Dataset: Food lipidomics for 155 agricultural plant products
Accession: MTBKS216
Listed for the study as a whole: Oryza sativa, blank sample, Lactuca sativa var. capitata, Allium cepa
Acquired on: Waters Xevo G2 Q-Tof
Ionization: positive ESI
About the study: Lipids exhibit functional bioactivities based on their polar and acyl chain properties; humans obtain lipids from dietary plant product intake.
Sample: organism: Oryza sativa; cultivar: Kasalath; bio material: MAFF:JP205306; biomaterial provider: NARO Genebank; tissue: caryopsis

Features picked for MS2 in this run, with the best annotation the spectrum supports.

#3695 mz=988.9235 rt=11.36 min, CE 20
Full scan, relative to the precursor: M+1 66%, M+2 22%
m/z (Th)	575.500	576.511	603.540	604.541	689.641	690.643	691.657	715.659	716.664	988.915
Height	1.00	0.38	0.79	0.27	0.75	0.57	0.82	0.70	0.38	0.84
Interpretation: The ion is best explained as C63H122NO6+.
Peaks: 575.500 = C37H67O4+; 576.511 = C37H68O4+•; 689.641 = C45H85O4+; 690.643 = C44H84NO4+; 691.657 = C45H87O4+; 715.659 = C47H87O4+; 716.664 = C47H88O4+•

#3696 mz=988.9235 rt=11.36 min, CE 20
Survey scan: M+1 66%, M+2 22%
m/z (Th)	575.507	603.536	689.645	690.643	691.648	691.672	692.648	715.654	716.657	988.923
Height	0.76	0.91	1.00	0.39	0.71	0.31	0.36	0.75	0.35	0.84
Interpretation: Composition C63H122NO6+; not identified further. (p = 0.99).
Peaks: 575.507 = C37H67O4+; 603.536 = C39H71O4+; 689.645 = C45H85O4+; 690.643 = C44H84NO4+; 715.654 = C47H87O4+; 988.923 = precursor

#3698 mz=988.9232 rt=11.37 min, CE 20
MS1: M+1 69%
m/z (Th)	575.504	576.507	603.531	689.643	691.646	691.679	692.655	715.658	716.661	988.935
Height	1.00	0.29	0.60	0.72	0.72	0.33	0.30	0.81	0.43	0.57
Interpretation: Composition C63H122NO6+; not identified further. (p = 1.00).
Peaks: 575.504 = C37H67O4+; 603.531 = C39H71O4+; 689.643 = C45H85O4+; 692.655 = C44H86NO4+; 715.658 = C47H87O4+; 988.935 = precursor

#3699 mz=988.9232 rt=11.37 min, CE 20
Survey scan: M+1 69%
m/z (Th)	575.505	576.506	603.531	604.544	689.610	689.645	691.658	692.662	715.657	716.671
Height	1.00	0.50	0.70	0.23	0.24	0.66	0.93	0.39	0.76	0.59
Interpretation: Level 3: TG 60:2 | C63H118O6 | [M+NH4]+. Only the total of carbons and double bonds is known.
Peaks: 575.505 = C37H67O4+; 603.531 = C39H71O4+; 604.544 = C39H72O4+•; 689.610 = C44H81O5+; 689.645 = C45H85O4+; 691.658 = C45H87O4+; 715.657 = C47H87O4+; 716.671 = C47H88O4+•

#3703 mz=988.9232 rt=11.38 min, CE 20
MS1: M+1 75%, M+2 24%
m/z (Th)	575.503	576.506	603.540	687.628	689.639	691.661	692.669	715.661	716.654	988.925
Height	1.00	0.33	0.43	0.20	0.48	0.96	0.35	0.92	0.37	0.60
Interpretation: Composition C63H122NO6+; not identified further. (p = 0.99).
Peaks: 575.503 = C37H67O4+; 687.628 = C45H83O4+; 689.639 = C45H85O4+; 691.661 = C45H87O4+; 715.661 = C47H87O4+; 716.654 = C46H86NO4+; 988.925 = precursor

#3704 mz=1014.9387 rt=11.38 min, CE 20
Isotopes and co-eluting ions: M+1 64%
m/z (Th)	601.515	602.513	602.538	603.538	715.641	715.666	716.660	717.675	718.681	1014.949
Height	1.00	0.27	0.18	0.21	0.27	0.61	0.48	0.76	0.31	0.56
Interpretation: Composition C65H124NO6+; not identified further. (p = 0.98).
Peaks: 601.515 = C39H69O4+; 602.513 = C38H68NO4+; 602.538 = C35H72NO6+; 603.538 = C39H71O4+; 716.660 = C46H86NO4+; 717.675 = C47H89O4+; 1014.949 = precursor

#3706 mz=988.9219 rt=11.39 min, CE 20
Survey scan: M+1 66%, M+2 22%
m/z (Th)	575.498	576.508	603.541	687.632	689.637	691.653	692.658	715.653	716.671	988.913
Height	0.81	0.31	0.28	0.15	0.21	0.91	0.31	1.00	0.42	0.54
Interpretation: Precursor ion composition C63H122NO6+; no structure assigned.
Peaks: 576.508 = C37H68O4+•; 687.632 = C45H83O4+; 689.637 = C44H83NO4+•; 715.653 = C46H85NO4+•; 716.671 = C43H90NO6+

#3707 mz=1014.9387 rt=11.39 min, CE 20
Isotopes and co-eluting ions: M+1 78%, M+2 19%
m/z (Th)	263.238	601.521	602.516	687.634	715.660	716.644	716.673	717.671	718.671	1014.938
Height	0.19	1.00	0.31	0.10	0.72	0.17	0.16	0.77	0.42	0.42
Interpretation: Composition C65H124NO6+; not identified further. Likely class: Glycerolipids. (p = 0.98).
Peaks: 263.238 = C18H31O+; 601.521 = C39H69O4+; 602.516 = C38H68NO4+; 715.660 = C47H87O4+; 716.673 = C43H90NO6+; 717.671 = C47H89O4+; 718.671 = C46H88NO4+; 1014.938 = precursor

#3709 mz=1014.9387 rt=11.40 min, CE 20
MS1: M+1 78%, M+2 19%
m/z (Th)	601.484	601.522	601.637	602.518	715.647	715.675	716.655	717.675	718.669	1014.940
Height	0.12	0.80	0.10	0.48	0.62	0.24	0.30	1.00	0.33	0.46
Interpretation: Composition C65H124NO6+; not identified further. (p = 1.00).
Peaks: 601.522 = C39H69O4+; 602.518 = C38H68NO4+; 715.647 = C46H85NO4+•; 716.655 = C46H86NO4+; 717.675 = C47H89O4+; 718.669 = C46H88NO4+; 1014.940 = precursor

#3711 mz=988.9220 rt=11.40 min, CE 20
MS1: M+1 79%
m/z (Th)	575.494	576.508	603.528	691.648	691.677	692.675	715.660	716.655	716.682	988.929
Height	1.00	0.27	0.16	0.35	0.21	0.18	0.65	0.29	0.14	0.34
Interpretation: Composition C63H122NO6+; not identified further. Likely class: Glycerolipids. (p = 0.98).
Peaks: 575.494 = C36H65NO4+•; 576.508 = C37H68O4+•; 715.660 = C47H87O4+; 716.655 = C46H86NO4+; 988.929 = precursor

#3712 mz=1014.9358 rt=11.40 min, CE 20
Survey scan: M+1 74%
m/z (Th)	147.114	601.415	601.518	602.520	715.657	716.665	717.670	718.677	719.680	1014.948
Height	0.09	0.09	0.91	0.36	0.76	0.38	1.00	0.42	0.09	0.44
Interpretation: [M+NH4]+ of TG 62:3, C65H120O6 (rule-based lipid annotation). Sum composition; the individual chains are not resolved.
Peaks: 601.518 = C39H69O4+; 715.657 = C47H87O4+; 716.665 = C47H88O4+•; 717.670 = C47H89O4+; 1014.948 = precursor

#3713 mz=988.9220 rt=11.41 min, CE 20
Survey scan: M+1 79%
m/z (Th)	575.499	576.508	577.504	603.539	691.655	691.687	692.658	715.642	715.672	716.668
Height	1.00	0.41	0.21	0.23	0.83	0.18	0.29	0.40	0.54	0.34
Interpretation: Composition C63H122NO6+; not identified further. (p = 0.99).
Peaks: 575.499 = C37H67O4+; 576.508 = C37H68O4+•; 603.539 = C39H71O4+; 691.655 = C45H87O4+; 716.668 = C47H88O4+•

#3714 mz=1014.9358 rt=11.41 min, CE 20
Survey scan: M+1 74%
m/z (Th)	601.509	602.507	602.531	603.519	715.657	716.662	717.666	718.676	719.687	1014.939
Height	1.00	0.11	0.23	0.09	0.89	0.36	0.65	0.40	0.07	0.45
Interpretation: Composition C65H124NO6+; not identified further. (p = 0.99).
Peaks: 601.509 = C38H67NO4+•; 602.531 = C35H72NO6+; 715.657 = C47H87O4+; 717.666 = C46H87NO4+•; 718.676 = C46H88NO4+; 719.687 = C47H91O4+; 1014.939 = precursor

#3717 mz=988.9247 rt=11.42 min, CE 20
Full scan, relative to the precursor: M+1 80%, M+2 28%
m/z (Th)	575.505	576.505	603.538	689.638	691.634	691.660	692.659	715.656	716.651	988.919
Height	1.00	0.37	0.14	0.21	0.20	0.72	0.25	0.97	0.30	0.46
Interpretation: Composition C63H122NO6+; not identified further. (p = 1.00).
Peaks: 575.505 = C37H67O4+; 603.538 = C39H71O4+; 691.660 = C45H87O4+; 692.659 = C44H86NO4+; 715.656 = C47H87O4+; 716.651 = C46H86NO4+; 988.919 = precursor

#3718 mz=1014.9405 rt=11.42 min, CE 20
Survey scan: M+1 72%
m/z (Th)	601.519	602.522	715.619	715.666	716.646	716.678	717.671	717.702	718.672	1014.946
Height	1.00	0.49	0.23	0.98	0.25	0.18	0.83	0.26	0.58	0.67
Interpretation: Composition C65H124NO6+; not identified further. (p = 1.00).
Peaks: 601.519 = C39H69O4+; 715.619 = C46H83O5+; 716.678 = C43H90NO6+; 717.671 = C47H89O4+; 718.672 = C46H88NO4+; 1014.946 = precursor

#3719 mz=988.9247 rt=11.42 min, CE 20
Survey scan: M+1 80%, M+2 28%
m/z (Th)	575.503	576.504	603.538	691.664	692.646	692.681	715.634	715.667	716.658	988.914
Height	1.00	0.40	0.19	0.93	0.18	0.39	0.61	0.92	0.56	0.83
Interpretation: Composition C63H122NO6+; not identified further. Likely class: Glycerolipids. (p = 0.99).
Peaks: 575.503 = C37H67O4+; 603.538 = C39H71O4+; 691.664 = C45H87O4+; 716.658 = C46H86NO4+

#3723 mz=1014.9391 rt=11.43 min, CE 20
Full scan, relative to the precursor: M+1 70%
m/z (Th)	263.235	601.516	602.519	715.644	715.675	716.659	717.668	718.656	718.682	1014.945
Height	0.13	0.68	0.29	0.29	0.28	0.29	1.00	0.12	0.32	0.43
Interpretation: Composition C65H124NO6+; not identified further. (p = 0.98).
Peaks: 263.235 = C18H31O+; 601.516 = C39H69O4+; 715.644 = C46H85NO4+•; 716.659 = C46H86NO4+; 717.668 = C46H87NO4+•; 1014.945 = precursor

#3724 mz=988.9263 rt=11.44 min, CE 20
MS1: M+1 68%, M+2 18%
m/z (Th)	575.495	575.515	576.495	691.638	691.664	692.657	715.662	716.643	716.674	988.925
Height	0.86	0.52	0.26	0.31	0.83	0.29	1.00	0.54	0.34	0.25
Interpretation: Composition C63H122NO6+; not identified further. (p = 0.96).
Peaks: 575.495 = C36H65NO4+•; 576.495 = C36H66NO4+; 691.664 = C45H87O4+; 692.657 = C44H86NO4+; 715.662 = C47H87O4+; 716.674 = C43H90NO6+; 988.925 = precursor

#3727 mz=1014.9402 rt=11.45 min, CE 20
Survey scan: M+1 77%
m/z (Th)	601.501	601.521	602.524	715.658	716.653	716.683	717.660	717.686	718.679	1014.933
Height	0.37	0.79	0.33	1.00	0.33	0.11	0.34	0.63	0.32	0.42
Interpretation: Composition C65H124NO6+; not identified further. Likely class: Glycerolipids. (p = 0.99).
Peaks: 601.521 = C39H69O4+; 715.658 = C47H87O4+; 716.653 = C46H86NO4+; 717.660 = C46H87NO4+•; 1014.933 = precursor

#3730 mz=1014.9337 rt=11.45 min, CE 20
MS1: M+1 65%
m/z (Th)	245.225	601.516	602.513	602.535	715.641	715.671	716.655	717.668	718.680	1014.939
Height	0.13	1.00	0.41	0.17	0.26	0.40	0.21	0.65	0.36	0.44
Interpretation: Composition C65H124NO6+; not identified further. (p = 1.00).
Peaks: 245.225 = C18H29+; 601.516 = C39H69O4+; 602.513 = C38H68NO4+; 602.535 = C35H72NO6+; 716.655 = C46H86NO4+; 717.668 = C46H87NO4+•; 1014.939 = precursor
